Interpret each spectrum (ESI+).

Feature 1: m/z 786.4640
57.0706 : 74 = C4H9+ from *CC(C)C
83.0497 : 247 = C5H7O+
85.0654 : 114 = C5H9O+ from *C(=O)CC(C)C
88.0762 : 73 = C4H10NO+
98.0968 : 40 = C6H12N+
109.0651 : 999 = C7H9O+
156.1020 : 53 = C8H14NO2+
174.1126 : 415 = C8H16NO3+
229.1434 : 86 = C12H21O4+ from *C1CC(C)(O)C(OC(=O)CC(C)C)C(C)O1
-> Putatively Turimycin H-5 (C40H67NO14, [M+H]+): OC1CC(=O)OC(C)CC=CC=CC(O)C(C)CC(CC=O)C(OC2OC(C)C(OC3CC(C)(O)C(OC(=O)CC(C)C)C(C)O3)C(N(C)C)C2O)C1OC. Belongs to Organooxygen compounds. tR 6.4 min.

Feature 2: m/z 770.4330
70.8841 : 46
71.0499 : 80 = C4H7O+
74.9209 : 51
83.0499 : 277 = C5H7O+
109.0651 : 999 = C7H9O+
110.0684 : 200
153.8060 : 43
174.1122 : 260 = C8H16NO3+
175.1156 : 54
303.3293 : 152
318.0913 : 49 = C23H12NO+
545.5003 : 57
657.1321 : 47
-> C39H64NO14+; most likely C39H63NO14 as [M+H]+. No structure assigned. Class: Organooxygen compounds. tR 6.5 min.
Possible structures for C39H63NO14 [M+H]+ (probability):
- Niddamycin, COC1C(O)CC(=O)OC(C)CC=CC=CC(=O)C(C)CC(CC=O)C1OC1OC(C)C(OC2CC(C)(O)C(OC(=O)C(C)C)C(C)O2)C(N(C)C)C1O 0.12
- CCCC(=O)OC1C(C)OC(OC2C(C)OC(OC3C(CC=O)CC(C)C(=O)C=CC=CCC(C)OC(=O)CC(O)C3OC)C(O)C2N(C)C)CC1(C)O (in silico) 0.08
- none of these 0.80

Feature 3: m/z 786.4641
57.0706 : 60 = C4H9+ from *CC(C)C
83.0497 : 248 = C5H7O+
85.0653 : 101 = C5H9O+ from *C(=O)CC(C)C
88.0762 : 59 = C4H10NO+
109.0652 : 999 = C7H9O+
174.1127 : 396 = C8H16NO3+
229.1436 : 71 = C12H21O4+ from *C1CC(C)(O)C(OC(=O)CC(C)C)C(C)O1
-> Neutral formula C40H67NO14 ([M+H]+); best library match Turimycin H-5, SMILES COC1C(O)CC(=O)OC(C)CC=CC=CC(O)C(C)CC(CC=O)C1OC1OC(C)C(OC2CC(C)(O)C(OC(=O)CC(C)C)C(C)O2)C(N(C)C)C1O. tR 6.5 min.

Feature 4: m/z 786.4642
56.0370 : 52
83.0495 : 190 = C5H7O+
85.0652 : 94 = C5H9O+
88.0762 : 97 = C4H10NO+
109.0651 : 999 = C7H9O+
110.0684 : 221
174.1128 : 366 = C8H16NO3+
175.1161 : 113
303.3237 : 150
307.1710 : 53
-> [M+H]+ of C40H67NO14: Turimycin H-5, COC1C(O)CC(=O)OC(C)CC=CC=CC(O)C(C)CC(CC=O)C1OC1OC(C)C(OC2CC(C)(O)C(OC(=O)CC(C)C)C(C)O2)C(N(C)C)C1O, or an isomer much like it. tR 6.5 min.
Possible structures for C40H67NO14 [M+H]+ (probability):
- Turimycin H-5, COC1C(O)CC(=O)OC(C)CC=CC=CC(O)C(C)CC(CC=O)C1OC1OC(C)C(OC2CC(C)(O)C(OC(=O)CC(C)C)C(C)O2)C(N(C)C)C1O 0.50
- CCCC(=O)OC1C(C)OC(OC2C(C)OC(OC3C(CC=O)CC(C)C(O)C=CC=CCC(C)OC(=O)CC(O)C3OC)C(O)C2N(C)C)CC1(C)OC 0.09
- none of these 0.41

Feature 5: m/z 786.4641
57.0706 : 74 = C4H9+ from *CC(C)C
83.0497 : 278 = C5H7O+
85.0654 : 118 = C5H9O+ from *C(=O)CC(C)C
88.0763 : 77 = C4H10NO+
98.0968 : 49 = C6H12N+
109.0651 : 999 = C7H9O+
110.0685 : 203
116.0709 : 49 = C5H10NO2+
156.1020 : 54 = C8H14NO2+
174.1126 : 386 = C8H16NO3+
175.1160 : 96
229.1435 : 67 = C12H21O4+ from *C1CC(C)(O)C(OC(=O)CC(C)C)C(C)O1
-> C40H67NO14, seen as [M+H]+. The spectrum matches Turimycin H-5, COC1C(O)CC(=O)OC(C)CC=CC=CC(O)C(C)CC(CC=O)C1OC1OC(C)C(OC2CC(C)(O)C(OC(=O)CC(C)C)C(C)O2)C(N(C)C)C1O (MSI level 2). Class: Organic oxygen compounds / Organooxygen compounds. tR 6.4 min.

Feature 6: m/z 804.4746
57.0704 : 95 = C4H9+
83.0498 : 282 = C5H7O+
85.0650 : 137 = C5H9O+
87.0449 : 42 = C4H7O2+
88.0760 : 137 = C4H10NO+
109.0651 : 999 = C7H9O+
110.0688 : 239
132.1024 : 53 = C6H14NO2+
174.1126 : 541 = C8H16NO3+
175.1155 : 118
195.1676 : 46
224.2115 : 58
229.1438 : 117 = C12H21O4+
551.5026 : 50 = C35H67O4+
732.1241 : 44
-> C40H70NO15+; most likely C40H69NO15 as [M+H]+. No structure assigned. tR 6.4 min.
Possible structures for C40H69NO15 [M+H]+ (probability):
- COC1C(OC(C)=O)CC(=O)OC(C)CCCC(O)C(C)CC(CC=O)C1OC1OC(C)C(OC2CC(C)(O)C(OC(=O)CC(C)C)C(C)O2)C(N(C)C)C1O 0.07
- COC(C(O)CC(=O)O)C(OC1OC(C)C(OC2CC(C)(O)C(OC(=O)CC(C)C)C(C)O2)C(N(C)C)C1O)C(CC=O)CC(C)C(O)C=CC=CCC(C)O (in silico) 0.06
- none of these 0.87

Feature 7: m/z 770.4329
71.0498 : 69 = C4H7O+
83.0497 : 258 = C5H7O+
88.0762 : 59 = C4H10NO+
109.0651 : 999 = C7H9O+
116.0709 : 42 = C5H10NO2+
156.1020 : 45 = C8H14NO2+
174.1125 : 405 = C8H16NO3+
215.1281 : 88 = C11H19O4+
303.3418 : 41
-> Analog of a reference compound (COC1C(O)CC(=O)OC(C)C=CC=CCC(=O)C(C)CC(CC=O)C1OC1OC(C)C(OC2CC(C)(O)C(OC(=O)CC(C)C)C(C)O2)C(N(C)C)C1O); mass difference -14.0157, -CH2. 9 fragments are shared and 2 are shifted. Ion C39H64NO14+, neutral C39H63NO14. Likely change: one CH2 fewer (demethylated form or lower homolog). tR 6.4 min.

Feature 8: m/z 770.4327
59.9211 : 42
71.0498 : 101 = C4H7O+
83.0497 : 203 = C5H7O+
88.0762 : 65 = C4H10NO+
109.0652 : 999 = C7H9O+
110.0685 : 272
174.1126 : 394 = C8H16NO3+
175.1167 : 71
183.7988 : 48
408.4726 : 52
460.5557 : 48
582.6340 : 59
-> C39H64NO14+; most likely C39H63NO14 as [M+H]+. No structure assigned. Class: Organooxygen compounds. tR 6.4 min.
Possible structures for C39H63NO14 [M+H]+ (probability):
- Niddamycin, COC1C(O)CC(=O)OC(C)CC=CC=CC(=O)C(C)CC(CC=O)C1OC1OC(C)C(OC2CC(C)(O)C(OC(=O)C(C)C)C(C)O2)C(N(C)C)C1O 0.12
- CCCC(=O)OC1C(C)OC(OC2C(C)OC(OC3C(CC=O)CC(C)C(=O)C=CC=CCC(C)OC(=O)CC(O)C3OC)C(O)C2N(C)C)CC1(C)O (in silico) 0.08
- none of these 0.80

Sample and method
Instrument: Q Exactive HF
Preparation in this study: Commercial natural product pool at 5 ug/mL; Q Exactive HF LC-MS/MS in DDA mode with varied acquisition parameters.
Method: DDA, isotope exclusion off
Material: commercial natural products pool
Dose: 5 ug/mL
Dataset: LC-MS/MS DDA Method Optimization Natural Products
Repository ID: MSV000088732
